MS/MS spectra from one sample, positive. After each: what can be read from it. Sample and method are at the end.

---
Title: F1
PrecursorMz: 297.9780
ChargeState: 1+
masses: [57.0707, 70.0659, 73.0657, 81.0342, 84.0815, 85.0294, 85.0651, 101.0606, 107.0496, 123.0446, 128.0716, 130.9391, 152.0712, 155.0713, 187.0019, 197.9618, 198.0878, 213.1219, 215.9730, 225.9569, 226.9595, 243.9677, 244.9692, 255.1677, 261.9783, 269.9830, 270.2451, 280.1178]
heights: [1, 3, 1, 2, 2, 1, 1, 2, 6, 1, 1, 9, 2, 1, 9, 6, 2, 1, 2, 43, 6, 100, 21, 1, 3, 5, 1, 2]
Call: Not annotated. Observed at 134 s.

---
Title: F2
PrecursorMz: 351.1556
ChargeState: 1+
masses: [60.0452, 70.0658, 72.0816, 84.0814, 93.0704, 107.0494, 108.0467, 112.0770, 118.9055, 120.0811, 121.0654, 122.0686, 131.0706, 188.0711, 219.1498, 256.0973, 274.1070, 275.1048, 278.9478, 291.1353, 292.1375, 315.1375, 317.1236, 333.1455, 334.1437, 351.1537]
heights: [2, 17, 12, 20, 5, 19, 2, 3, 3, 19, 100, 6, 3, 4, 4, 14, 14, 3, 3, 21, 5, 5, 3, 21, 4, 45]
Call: Tentative composition C17H23N2O6+. Confidence 0.62. Observed at 132 s.
Peaks:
- 70.0658 = C4H8N+
- 72.0816 = C4H10N+
- 84.0814 = C5H10N+
- 93.0704 = C7H9+
- 107.0494 = C7H7O+
- 120.0811 = C8H10N+
- 121.0654 = C8H9O+
- 256.0973 = C15H14NO3+
- 291.1353 = C15H19N2O4+
- 333.1455 = C17H21N2O5+
- 351.1537 = precursor

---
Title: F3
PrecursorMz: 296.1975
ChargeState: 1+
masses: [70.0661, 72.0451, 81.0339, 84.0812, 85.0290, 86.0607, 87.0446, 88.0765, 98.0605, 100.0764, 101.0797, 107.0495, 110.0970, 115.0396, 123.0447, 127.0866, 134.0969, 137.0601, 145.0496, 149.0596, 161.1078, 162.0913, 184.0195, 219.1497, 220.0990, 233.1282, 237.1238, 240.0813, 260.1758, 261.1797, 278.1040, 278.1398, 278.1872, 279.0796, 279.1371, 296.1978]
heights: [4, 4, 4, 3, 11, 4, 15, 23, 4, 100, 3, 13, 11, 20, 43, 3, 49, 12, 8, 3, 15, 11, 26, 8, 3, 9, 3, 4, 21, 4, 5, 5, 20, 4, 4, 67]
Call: Ion formula C15H26N3O3+; adduct and structure open. Confidence 0.97. Observed at 130 s.
Peaks:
- 81.0339 = C5H5O+
- 85.0290 = C4H5O2+
- 87.0446 = C4H7O2+
- 88.0765 = C4H10NO+
- 100.0764 = C5H10NO+
- 107.0495 = C7H7O+
- 110.0970 = C7H12N+
- 115.0396 = C5H7O3+
- 123.0447 = C7H7O2+
- 134.0969 = C9H12N+
- 137.0601 = C8H9O2+
- 161.1078 = C10H13N2+
- 162.0913 = C10H12NO+
- 219.1497 = C13H19N2O+
- 278.1872 = C15H24N3O2+
- 296.1978 = precursor

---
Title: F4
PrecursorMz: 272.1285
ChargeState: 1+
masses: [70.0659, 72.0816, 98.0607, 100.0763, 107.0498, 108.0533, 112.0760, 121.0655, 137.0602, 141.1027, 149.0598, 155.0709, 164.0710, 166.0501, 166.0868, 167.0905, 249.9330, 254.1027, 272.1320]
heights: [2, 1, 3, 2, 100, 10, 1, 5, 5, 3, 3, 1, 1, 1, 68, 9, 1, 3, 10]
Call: Likely formula C16H17NO3 ([M+H]+, ion C16H18NO3+). Confidence 0.97. Observed at 132 s.
Possible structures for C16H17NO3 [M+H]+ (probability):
- Oc1ccc(CN2CCc3cc(O)c(O)cc3C2)cc1 (in silico) (0.09)
- 2-[(4-hydroxyphenyl)methylamino]-3-phenylpropanoic acid, O=C(O)C(Cc1ccccc1)NCc1ccc(O)cc1 (0.04)
- none of these (0.87)
Peaks:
- 107.0498 = C7H7O+
- 121.0655 = C8H9O+
- 137.0602 = C8H9O2+
- 166.0868 = C9H12NO2+
- 272.1320 = precursor

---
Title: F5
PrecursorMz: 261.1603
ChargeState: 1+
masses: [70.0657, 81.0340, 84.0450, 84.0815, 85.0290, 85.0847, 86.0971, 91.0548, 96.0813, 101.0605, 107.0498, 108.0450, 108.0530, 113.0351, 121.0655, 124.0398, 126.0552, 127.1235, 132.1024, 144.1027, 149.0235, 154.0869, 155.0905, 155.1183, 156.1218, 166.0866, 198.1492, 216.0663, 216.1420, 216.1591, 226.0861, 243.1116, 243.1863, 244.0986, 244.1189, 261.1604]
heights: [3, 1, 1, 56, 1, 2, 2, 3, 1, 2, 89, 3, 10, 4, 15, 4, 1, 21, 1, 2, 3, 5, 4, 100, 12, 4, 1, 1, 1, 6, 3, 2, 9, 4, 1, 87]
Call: Ion formula C15H21N2O2+; adduct and structure open. Confidence 0.93. Observed at 137 s.
Peaks:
- 84.0815 = C5H10N+
- 107.0498 = C7H7O+
- 113.0351 = C4H5N2O2+
- 121.0655 = C8H9O+
- 124.0398 = C6H6NO2+
- 127.1235 = C7H15N2+
- 154.0869 = C8H12NO2+
- 155.1183 = C8H15N2O+
- 261.1604 = precursor

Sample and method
Organism: Cyrtopodium glutiniferum
Acquired on: Q Exactive Plus
Preparation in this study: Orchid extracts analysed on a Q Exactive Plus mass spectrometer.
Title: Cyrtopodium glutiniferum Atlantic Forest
